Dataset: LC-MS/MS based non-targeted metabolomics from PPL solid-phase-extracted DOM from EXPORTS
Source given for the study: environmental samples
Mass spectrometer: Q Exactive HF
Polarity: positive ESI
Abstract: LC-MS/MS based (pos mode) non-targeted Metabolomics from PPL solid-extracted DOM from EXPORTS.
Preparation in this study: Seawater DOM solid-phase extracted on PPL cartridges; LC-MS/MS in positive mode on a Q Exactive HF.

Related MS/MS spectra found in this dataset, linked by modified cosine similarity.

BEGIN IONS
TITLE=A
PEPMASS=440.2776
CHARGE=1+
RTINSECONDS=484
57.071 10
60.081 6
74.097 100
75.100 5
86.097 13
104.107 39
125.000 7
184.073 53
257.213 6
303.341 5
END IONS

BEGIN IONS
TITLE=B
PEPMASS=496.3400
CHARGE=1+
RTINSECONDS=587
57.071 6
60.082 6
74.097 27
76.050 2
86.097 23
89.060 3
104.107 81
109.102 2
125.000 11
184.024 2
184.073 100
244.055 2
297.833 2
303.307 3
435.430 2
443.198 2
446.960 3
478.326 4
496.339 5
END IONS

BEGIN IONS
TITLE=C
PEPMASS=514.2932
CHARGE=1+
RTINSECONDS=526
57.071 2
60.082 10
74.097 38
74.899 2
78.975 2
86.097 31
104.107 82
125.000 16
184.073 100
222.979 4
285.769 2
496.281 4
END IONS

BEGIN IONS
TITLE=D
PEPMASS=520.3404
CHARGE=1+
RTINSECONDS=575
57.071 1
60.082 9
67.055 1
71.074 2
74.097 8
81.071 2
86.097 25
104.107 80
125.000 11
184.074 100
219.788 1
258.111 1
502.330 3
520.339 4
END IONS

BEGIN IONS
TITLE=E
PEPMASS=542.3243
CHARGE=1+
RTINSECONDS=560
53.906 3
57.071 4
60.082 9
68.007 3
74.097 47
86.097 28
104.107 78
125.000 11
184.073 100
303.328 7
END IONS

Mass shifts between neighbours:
C to E: +28.031, +C2H4
C to D: +6.047, +H6
A to C: +74.016, +C6H2
B to D: +24.000, +C2

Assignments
C: Lipid: LPC 18:5 (C26H44NO7P, [M+H]+).
E: lysophosphatidylcholine; LPC 20:5; C28H48NO7P; [M+H]+. Double-bond position and branching are not determined.
D: LPC 18:2, C26H50NO7P, [M+H]+; lysophosphatidylcholine by its class-specific fragments. The chain is known only by its carbons and double bonds.
A: Fragments: 184.073 C5H15NO4P+, 104.107 C5H14NO+, 86.097 C5H12N+, 74.097 C4H12N+. Fragments are those of a lysophosphatidylcholine. Mass fits LPC 12:0, C20H42NO7P, as [M+H]+.
B: LPC 16:0, C24H50NO7P, [M+H]+; lysophosphatidylcholine by its class-specific fragments. The spectrum gives chain length, not branching or attachment site.
